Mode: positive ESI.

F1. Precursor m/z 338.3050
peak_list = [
    (79.054,76,"C6H7+"),
    (81.034,48,"C5H5O+"),
    (81.070,210,"C6H9+"),
    (83.085,77,"C6H11+"),
    (90.039,30),
    (93.070,55,"C7H9+"),
    (95.049,54,"C6H7O+"),
    (95.085,194,"C7H11+"),
    (109.101,114,"C8H13+"),
    (114.022,30),
    (119.086,43,"C9H11+"),
    (121.101,126),
    (123.116,43),
    (133.101,57),
    (147.116,38,"C11H15+"),
    (148.021,38),
    (161.133,32,"C12H17+"),
    (171.992,43),
    (263.239,45),
    (303.268,129,"C21H35O+ loss of H2O + NH3"),
    (320.295,616,"C21H38NO+ loss of H2O"),
    (338.305,999,"C21H40NO2+ precursor")
]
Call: Ion formula C21H40NO2+; adduct and structure open. (p = 1.00). Retention 311 s.

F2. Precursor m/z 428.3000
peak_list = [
    (71.086,322,"C5H11+"),
    (79.054,168,"C6H7+"),
    (81.034,999,"C5H5O+"),
    (81.070,250,"C6H9+"),
    (83.086,251,"C6H11+"),
    (91.054,195,"C7H7+"),
    (93.070,108,"C7H9+"),
    (95.049,365,"C6H7O+"),
    (95.085,130,"C7H11+"),
    (99.080,316,"C6H11O+"),
    (105.070,150,"C8H9+"),
    (107.049,192,"C7H7O+"),
    (107.086,116,"C8H11+"),
    (111.080,111,"C7H11O+"),
    (119.085,152,"C9H11+"),
    (121.065,128,"C8H9O+"),
    (121.101,126),
    (131.085,162,"C10H11+"),
    (133.101,110),
    (149.096,191,"C10H13O+"),
    (157.101,113,"C12H13+"),
    (175.112,136,"C12H15O+"),
    (191.142,140,"C13H19O+"),
    (193.122,328,"C12H17O2+"),
    (219.138,725,"C14H19O2+"),
    (233.153,206,"C15H21O2+"),
    (315.231,260,"C21H31O2+"),
    (333.242,198,"C21H33O3+ loss of C2H9NO3")
]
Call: Ion C23H42NO6+, likely [M+NH4]+ of C23H38O6; structure open. (p = 0.97). Retention 313 s.

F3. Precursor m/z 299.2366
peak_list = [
    (79.054,392,"C6H7+"),
    (81.034,695,"C5H5O+"),
    (81.070,563,"C6H9+"),
    (91.054,349,"C7H7+"),
    (93.070,520,"C7H9+"),
    (95.049,627,"C6H7O+"),
    (95.085,358,"C7H11+"),
    (105.070,282,"C8H9+"),
    (107.049,226,"C7H7O+"),
    (107.085,215,"C8H11+"),
    (109.101,156,"C8H13+"),
    (117.070,126,"C9H9+"),
    (119.085,200,"C9H11+"),
    (121.101,291),
    (131.085,205,"C10H11+"),
    (133.065,115,"C9H9O+"),
    (133.101,164),
    (135.117,209),
    (145.101,175,"C11H13+"),
    (147.117,165,"C11H15+"),
    (149.132,136,"C11H17+"),
    (159.117,179,"C12H15+"),
    (176.119,142,"C12H16O+•"),
    (187.148,161,"C14H19+"),
    (201.127,159,"C14H17O+ loss of C7H14"),
    (217.195,137,"C16H25+ loss of C5H6O"),
    (281.226,186,"C21H29+ loss of H2O"),
    (299.236,999,"C21H31O+ precursor")
]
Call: Ion formula C21H31O+; adduct and structure open. (p = 0.99). Retention 313 s.

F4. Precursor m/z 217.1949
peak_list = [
    (71.086,17),
    (79.054,217,"C6H7+"),
    (81.033,18),
    (81.070,231,"C6H9+"),
    (83.086,173,"C6H11+"),
    (91.054,401,"C7H7+"),
    (93.070,397,"C7H9+"),
    (95.049,22),
    (95.085,290,"C7H11+"),
    (97.028,63),
    (97.101,19,"C7H13+"),
    (105.070,244,"C8H9+"),
    (107.085,127,"C8H11+"),
    (109.101,91,"C8H13+"),
    (113.059,18),
    (119.085,260,"C9H11+ loss of C7H14"),
    (121.101,183),
    (123.116,41),
    (133.101,340),
    (135.117,210),
    (141.054,34),
    (147.117,290,"C11H15+ loss of C5H10"),
    (149.096,14),
    (149.132,89,"C11H17+ loss of C5H8"),
    (161.132,434,"C12H17+ loss of C4H8"),
    (175.148,102,"C13H19+ loss of C3H6"),
    (189.163,20,"C14H21+ loss of C2H4"),
    (217.195,999,"C16H25+ precursor")
]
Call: Ion formula C16H25+; adduct and structure open. (p = 0.99). Retention 314 s.

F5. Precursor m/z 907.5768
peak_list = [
    (71.086,57,"C5H11+"),
    (85.101,46,"C6H13+"),
    (86.936,22),
    (95.085,41,"C7H11+"),
    (97.101,24),
    (135.882,24),
    (151.160,21),
    (155.009,55),
    (216.063,34),
    (282.279,117,"C18H36NO+"),
    (313.273,999,"C19H37O3+"),
    (329.248,26),
    (393.240,91,"C19H38O6P+"),
    (410.313,22),
    (436.281,292,"C21H43NO6P+"),
    (454.292,353,"C21H45NO7P+"),
    (709.157,23),
    (733.498,22),
    (746.540,22)
]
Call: Ion formula C42H89N2O14P2+; adduct and structure open. Class: Glycerophospholipids. (p = 0.99). Retention 314 s.

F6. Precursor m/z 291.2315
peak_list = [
    (71.049,34),
    (79.054,644,"C6H7+"),
    (81.034,70,"C5H5O+"),
    (81.070,999,"C6H9+"),
    (83.086,98,"C6H11+"),
    (91.054,314,"C7H7+"),
    (93.070,729,"C7H9+"),
    (95.049,113,"C6H7O+"),
    (95.085,851,"C7H11+"),
    (97.101,40,"C7H13+"),
    (105.070,165,"C8H9+"),
    (107.085,401,"C8H11+"),
    (109.065,41,"C7H9O+"),
    (109.101,289,"C8H13+"),
    (119.085,127,"C9H11+"),
    (121.101,310),
    (123.080,35),
    (123.117,60),
    (133.101,102),
    (135.117,225),
    (147.117,65,"C11H15+"),
    (149.132,102,"C11H17+"),
    (161.132,33),
    (165.091,47,"C10H13O2+"),
    (231.210,45,"C17H27+ loss of C2H4O2"),
    (249.221,44,"C17H29O+ loss of C2H2O"),
    (273.221,37),
    (291.231,252,"C19H31O2+ precursor")
]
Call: Ion formula C19H31O2+; adduct and structure open. Class: Fatty Acyls. (p = 1.00). Retention 314 s.

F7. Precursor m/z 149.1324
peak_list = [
    (79.054,281,"C6H7+ loss of C5H10"),
    (81.070,597,"C6H9+ loss of C5H8"),
    (83.086,45,"C6H11+ loss of C5H6"),
    (91.054,81,"C7H7+ loss of C4H10"),
    (93.070,650,"C7H9+ loss of C4H8"),
    (95.049,37),
    (95.085,90,"C7H11+ loss of C4H6"),
    (105.044,7),
    (105.070,46,"C8H9+ loss of C3H8"),
    (107.085,532,"C8H11+ loss of C3H6"),
    (109.065,11),
    (119.085,11),
    (121.101,234),
    (147.116,9),
    (149.132,999,"C11H17+ precursor")
]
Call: Ion formula C11H17+; adduct and structure open. May be an in-source fragment. (p = 1.00). Retention 315 s.

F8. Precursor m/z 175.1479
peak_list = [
    (79.054,97,"C6H7+ loss of C7H12"),
    (81.070,190,"C6H9+ loss of C7H10"),
    (83.085,10),
    (91.054,166,"C7H7+ loss of C6H12"),
    (93.070,247,"C7H9+ loss of C6H10"),
    (95.049,19),
    (95.085,178,"C7H11+ loss of C6H8"),
    (97.101,11),
    (105.070,162,"C8H9+ loss of C5H10"),
    (107.085,112,"C8H11+ loss of C5H8"),
    (109.101,21,"C8H13+ loss of C5H6"),
    (117.070,9),
    (119.085,225,"C9H11+ loss of C4H8"),
    (121.101,30),
    (131.085,19,"C10H11+ loss of C3H8"),
    (133.101,264),
    (147.117,131,"C11H15+ loss of C2H4"),
    (157.101,7),
    (160.088,18),
    (173.132,16),
    (175.148,999,"C13H19+ precursor")
]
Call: Ion formula C13H19+; adduct and structure open. May be an in-source fragment. (p = 1.00). Retention 316 s.

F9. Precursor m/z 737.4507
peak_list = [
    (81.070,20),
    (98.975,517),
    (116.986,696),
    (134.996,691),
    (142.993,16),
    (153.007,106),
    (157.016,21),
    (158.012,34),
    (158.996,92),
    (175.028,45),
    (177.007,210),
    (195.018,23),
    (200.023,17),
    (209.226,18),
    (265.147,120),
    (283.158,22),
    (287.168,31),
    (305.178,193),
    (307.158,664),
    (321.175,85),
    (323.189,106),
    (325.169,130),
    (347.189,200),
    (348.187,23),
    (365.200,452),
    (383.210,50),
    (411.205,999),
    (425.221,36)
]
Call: No confident match or formula. Retention 316 s.

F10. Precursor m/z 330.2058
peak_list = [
    (70.065,80,"C4H8N+"),
    (72.081,361,"C4H10N+"),
    (74.097,22),
    (79.054,16,"C6H7+"),
    (81.070,16,"C6H9+"),
    (84.081,47,"C5H10N+"),
    (95.085,25,"C7H11+"),
    (98.060,181,"C5H8NO+"),
    (109.101,11),
    (131.049,33,"C9H7O+"),
    (133.065,15,"C9H9O+"),
    (135.044,999,"C8H7O2+"),
    (140.107,14,"C8H14NO+"),
    (145.065,12,"C10H9O+"),
    (149.059,17,"C9H9O2+"),
    (149.096,21),
    (154.122,17,"C9H16NO+"),
    (161.060,36,"C10H9O2+"),
    (175.075,15,"C11H11O2+"),
    (175.112,17),
    (177.091,14,"C11H13O2+"),
    (189.127,29),
    (190.131,13),
    (199.111,31),
    (208.169,57,"C13H22NO+"),
    (229.122,141),
    (284.174,11),
    (330.206,558,"C20H28NO3+ precursor")
]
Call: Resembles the [M+H]+ spectrum of Piperolein B (O=C(CCCCCCC=Cc1ccc2c(c1)OCO2)N1CCCCC1, m/z 344.2220); the precursor differs by -CH2. So [M+H]+ of C20H27NO3. Likely change: one CH2 fewer (demethylated form or lower homolog). The scaffold is a hypothesis. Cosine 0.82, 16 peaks. Retention 316 s.

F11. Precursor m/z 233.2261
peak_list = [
    (71.086,12),
    (79.054,359,"C6H7+"),
    (81.070,520,"C6H9+"),
    (83.086,71,"C6H11+"),
    (91.054,42,"C7H7+"),
    (93.070,515,"C7H9+"),
    (95.049,23),
    (95.085,499,"C7H11+"),
    (97.101,45,"C7H13+"),
    (105.070,13),
    (107.085,342,"C8H11+"),
    (109.101,174,"C8H13+"),
    (121.101,999),
    (123.117,72),
    (135.117,602),
    (137.132,81,"C10H17+ loss of C7H12"),
    (149.132,164,"C11H17+ loss of C6H12"),
    (151.148,78,"C11H19+ loss of C6H10"),
    (163.148,55,"C12H19+ loss of C5H10"),
    (165.163,15),
    (177.163,39),
    (191.178,21),
    (233.226,780,"C17H29+ precursor")
]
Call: Ion formula C17H29+; adduct and structure open. (p = 1.00). Retention 317 s.

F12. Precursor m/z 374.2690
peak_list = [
    (74.097,65,"C4H12N+"),
    (79.054,36),
    (81.034,52,"C5H5O+"),
    (81.070,99,"C6H9+"),
    (91.054,24),
    (93.070,20),
    (95.049,43,"C6H7O+"),
    (95.085,54,"C7H11+"),
    (105.070,14),
    (107.049,96,"C7H7O+"),
    (107.085,27),
    (109.101,27),
    (119.085,20),
    (121.101,15),
    (123.044,999,"C7H7O2+"),
    (131.049,27),
    (133.065,24),
    (137.059,22),
    (145.064,35),
    (147.080,22),
    (149.060,88,"C9H9O2+"),
    (159.080,17),
    (163.075,176,"C10H11O2+"),
    (177.091,16),
    (201.091,16),
    (283.168,16),
    (301.179,209,"C19H25O3+ loss of C4H11N"),
    (374.268,709,"C23H36NO3+ precursor")
]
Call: Ion formula C23H36NO3+; adduct and structure open. Class: Phenols. (p = 1.00). Retention 317 s.

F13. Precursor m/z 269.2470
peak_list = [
    (71.049,109,"C4H7O+"),
    (71.086,175,"C5H11+"),
    (79.054,477,"C6H7+"),
    (81.070,875,"C6H9+"),
    (83.049,121,"C5H7O+"),
    (83.086,389,"C6H11+"),
    (85.101,98,"C6H13+"),
    (87.044,808,"C4H7O2+"),
    (91.054,68,"C7H7+"),
    (93.070,553,"C7H9+"),
    (95.085,999,"C7H11+"),
    (97.065,164,"C6H9O+"),
    (97.101,297,"C7H13+"),
    (101.060,278,"C5H9O2+"),
    (107.085,379,"C8H11+"),
    (109.101,447,"C8H13+"),
    (111.080,87,"C7H11O+"),
    (111.117,124,"C8H15+"),
    (121.101,893),
    (123.117,167),
    (135.117,584),
    (137.132,129,"C10H17+"),
    (149.132,242),
    (151.148,77,"C11H19+"),
    (163.148,66),
    (233.226,296,"C17H29+ loss of 2 H2O"),
    (251.237,143,"C17H31O+ loss of H2O"),
    (269.247,586,"C17H33O2+ precursor")
]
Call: Ion formula C17H33O2+; adduct and structure open. (p = 1.00). Retention 318 s.

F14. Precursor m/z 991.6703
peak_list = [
    (71.073,22),
    (86.096,292,"C5H12N+"),
    (104.107,920,"C5H14NO+"),
    (125.000,121,"C2H6O4P+"),
    (184.073,999,"C5H15NO4P+"),
    (258.110,16),
    (313.272,27),
    (419.254,11),
    (478.328,80,"C24H49NO6P+"),
    (496.339,654,"C24H51NO7P+"),
    (510.354,14),
    (991.663,20,"C48H101N2O14P2+ precursor")
]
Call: Ion formula C48H101N2O14P2+; adduct and structure open. Class: Glycerophospholipids. (p = 0.98). Retention 318 s.

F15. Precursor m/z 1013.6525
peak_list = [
    (71.073,14),
    (71.086,14),
    (85.101,15),
    (86.096,168,"C5H12N+"),
    (95.085,11),
    (104.107,999,"C5H14NO+"),
    (146.982,153,"C2H5NaO4P+"),
    (313.273,86),
    (415.220,15),
    (459.247,427),
    (518.321,617,"C24H50NNaO7P+"),
    (1013.653,12,"C48H100N2NaO14P2+ precursor")
]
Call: Ion formula C48H100N2NaO14P2+; adduct and structure open. Class: Glycerophospholipids. (p = 0.99). Retention 319 s.

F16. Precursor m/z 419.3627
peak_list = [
    (79.054,23),
    (81.069,67,"C6H9+"),
    (82.065,81,"C5H8N+"),
    (84.044,22),
    (84.081,545,"C5H10N+"),
    (86.096,307,"C5H12N+"),
    (91.053,20),
    (93.070,39),
    (95.085,55,"C7H11+"),
    (96.044,34),
    (98.059,20),
    (107.084,21),
    (108.044,42,"C6H6NO+"),
    (109.101,33),
    (110.060,49,"C6H8NO+"),
    (119.086,27),
    (122.060,82,"C7H8NO+"),
    (124.076,29),
    (150.091,37),
    (164.107,22),
    (165.091,150,"C10H13O2+"),
    (328.262,37),
    (356.331,27),
    (359.255,34),
    (383.341,52,"C26H43N2+ loss of 2 H2O"),
    (384.326,227,"C26H42NO+ loss of H2O + NH3"),
    (401.225,31),
    (401.352,999,"C26H45N2O+ loss of H2O")
]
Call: Ion formula C26H47N2O2+; adduct and structure open. (p = 0.99). Retention 321 s.

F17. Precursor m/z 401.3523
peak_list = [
    (79.054,35,"C6H7+"),
    (81.070,88,"C6H9+"),
    (82.065,82,"C5H8N+"),
    (84.081,619,"C5H10N+"),
    (86.096,325,"C5H12N+"),
    (91.054,28,"C7H7+"),
    (93.070,47,"C7H9+"),
    (95.085,62,"C7H11+"),
    (96.044,49,"C5H6NO+"),
    (98.060,37,"C5H8NO+"),
    (105.070,30,"C8H9+"),
    (107.085,29,"C8H11+"),
    (108.044,41,"C6H6NO+"),
    (109.101,31,"C8H13+"),
    (110.060,54,"C6H8NO+"),
    (119.085,32,"C9H11+"),
    (121.101,30),
    (122.060,106,"C7H8NO+"),
    (124.075,33,"C7H10NO+"),
    (136.075,25,"C8H10NO+"),
    (149.096,58,"C10H13O+"),
    (150.091,39,"C9H12NO+"),
    (164.107,30,"C10H14NO+"),
    (328.264,48,"C22H34NO+ loss of C4H11N"),
    (356.332,31,"C25H42N+ loss of CH3NO"),
    (383.341,42,"C26H43N2+ loss of H2O"),
    (384.326,241,"C26H42NO+ loss of NH3"),
    (401.352,999,"C26H45N2O+ precursor")
]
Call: Ion formula probably C26H45N2O+. (p = 0.72) Possibly an in-source product of F16. Retention 322 s.

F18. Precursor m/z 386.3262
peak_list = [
    (71.086,24),
    (81.070,16),
    (85.028,999,"C4H5O2+"),
    (85.101,21),
    (86.060,182,"C4H8NO+"),
    (87.044,21),
    (95.085,18),
    (104.070,39),
    (135.080,21),
    (144.102,22),
    (175.112,25),
    (189.127,16),
    (225.220,27),
    (327.253,77,"C19H35O4+ loss of C3H9N"),
    (368.313,39),
    (386.326,473,"C22H44NO4+ precursor")
]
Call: Level 3: CAR 15:0 | C22H43NO4 | [M+H]+. The spectrum gives chain length, not branching or attachment site. Retention 322 s.

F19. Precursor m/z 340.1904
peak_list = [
    (79.054,13),
    (81.070,22),
    (83.085,20),
    (84.081,142,"C5H10N+"),
    (85.089,39),
    (86.096,102,"C5H12N+"),
    (95.049,17),
    (95.085,24),
    (97.101,13),
    (103.054,188,"C8H7+"),
    (107.085,17),
    (109.101,17),
    (112.076,999,"C6H10NO+"),
    (121.101,16),
    (131.049,742,"C9H7O+"),
    (135.044,32),
    (136.075,20),
    (138.091,132,"C8H12NO+"),
    (150.091,23),
    (151.099,27),
    (161.060,333,"C10H9O2+"),
    (164.107,140,"C10H14NO+"),
    (178.123,35),
    (179.130,442,"C11H17NO+•"),
    (197.096,13),
    (227.107,53,"C15H15O2+"),
    (255.102,35),
    (340.190,905,"C21H26NO3+ precursor")
]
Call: Ion formula C21H26NO3+; adduct and structure open. Class: Benzodioxoles. (p = 0.99). Retention 326 s.

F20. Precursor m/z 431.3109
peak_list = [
    (70.029,47,"C3H4NO+"),
    (70.065,42,"C4H8N+"),
    (71.086,27),
    (81.070,54,"C6H9+"),
    (83.086,72,"C6H11+"),
    (88.039,58,"C3H6NO2+"),
    (95.085,62,"C7H11+"),
    (97.101,80,"C7H13+"),
    (106.050,536,"C3H8NO3+"),
    (107.085,34),
    (109.101,43,"C8H13+"),
    (116.034,311,"C4H6NO3+"),
    (121.101,45),
    (135.117,40),
    (145.061,999,"C5H9N2O3+"),
    (149.132,34),
    (151.075,26),
    (163.071,90,"C5H11N2O4+"),
    (187.072,42,"C7H11N2O4+"),
    (233.226,25),
    (251.236,46,"C17H31O+"),
    (280.263,180,"C18H34NO+"),
    (298.273,230,"C18H36NO2+"),
    (326.269,325,"C19H36NO3+"),
    (367.310,52),
    (385.321,35),
    (395.290,178,"C22H39N2O4+ loss of 2 H2O"),
    (413.301,354,"C22H41N2O5+ loss of H2O")
]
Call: Ion C22H43N2O6+, likely [M+H]+ of C22H42N2O6; structure open. Class: Carboxylic acids and derivatives. (p = 0.98). Retention 327 s.
Structure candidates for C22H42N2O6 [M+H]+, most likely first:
- 0.30 N-3-hydroxy-13-methyl-hexadecanoyl glycyl-serine, CC(C)CCCCCCCCCCCC(O)CC(=O)NCC(=O)NC(CO)C(=O)O
- 0.03 CCCCCCCCCCCCCCC(O)CC(=O)NCC(=O)NC(CO)C(=O)O (in silico)
- 0.03 CCCC(C)CCCCCCCCCC(O)CC(=O)NCC(=O)NC(CO)C(=O)O
- 0.64 not listed

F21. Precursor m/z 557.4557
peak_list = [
    (79.054,62,"C6H7+"),
    (81.070,225,"C6H9+"),
    (83.086,78,"C6H11+"),
    (91.054,73,"C7H7+"),
    (93.070,88,"C7H9+"),
    (95.085,202,"C7H11+"),
    (97.101,41,"C7H13+"),
    (105.070,172,"C8H9+"),
    (107.085,94,"C8H11+"),
    (109.101,112,"C8H13+"),
    (117.070,50,"C9H9+"),
    (119.085,225,"C9H11+"),
    (121.101,80),
    (123.116,35),
    (131.086,116,"C10H11+"),
    (133.101,97),
    (135.117,38),
    (145.101,124,"C11H13+"),
    (147.117,70,"C11H15+"),
    (159.117,53,"C12H15+"),
    (161.132,92,"C12H17+"),
    (173.132,61,"C13H17+"),
    (175.148,70,"C13H19+"),
    (201.163,45,"C15H21+"),
    (279.232,41,"C18H31O2+"),
    (521.438,90),
    (539.444,102,"C36H59O3+ loss of H2O"),
    (557.456,999,"C36H61O4+ precursor")
]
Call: Ion formula probably C36H61O4+. (p = 0.70). Retention 327 s.

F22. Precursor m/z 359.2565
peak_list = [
    (81.070,120,"C6H9+"),
    (85.028,231),
    (91.054,99,"C7H7+"),
    (93.070,73,"C7H9+"),
    (95.085,73,"C7H11+"),
    (105.070,93,"C8H9+"),
    (119.085,64,"C9H11+"),
    (129.070,76,"C10H9+"),
    (131.085,95,"C10H11+"),
    (141.070,65),
    (143.086,77,"C11H11+"),
    (145.101,142,"C11H13+"),
    (147.117,73,"C11H15+"),
    (159.117,165,"C12H15+"),
    (169.101,70,"C13H13+"),
    (171.117,77,"C13H15+"),
    (173.132,65,"C13H17+"),
    (183.117,118,"C14H15+"),
    (185.132,112,"C14H17+"),
    (197.132,107,"C15H17+"),
    (199.148,72,"C15H19+"),
    (211.148,85,"C16H19+"),
    (225.164,78,"C17H21+"),
    (243.211,273),
    (281.226,339,"C21H29+ loss of C2H6O3"),
    (299.237,87,"C21H31O+ loss of C2H4O2"),
    (336.192,80),
    (359.255,999,"C23H35O3+ precursor")
]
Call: Level 3: C23H34O3 | [M+H]+ | Pregnenolone acetate or isomer | CC(=O)OC1CCC2(C)C(=CCC3C2CCC2(C)C(C(C)=O)CCC32)C1. Compound class: Lipids and lipid-like molecules > Steroids and steroid derivatives. Retention 329 s.

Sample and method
The study covers: Homo sapiens, Solanum lycopersicum
Mass spectrometer: Q Exactive
Material: mixture of extracts
Extract: 70/30 methanol/water, SPE
Group: mixture percent fecal 1_fecal 2_tomato_serum: 75_0_0_25
Method: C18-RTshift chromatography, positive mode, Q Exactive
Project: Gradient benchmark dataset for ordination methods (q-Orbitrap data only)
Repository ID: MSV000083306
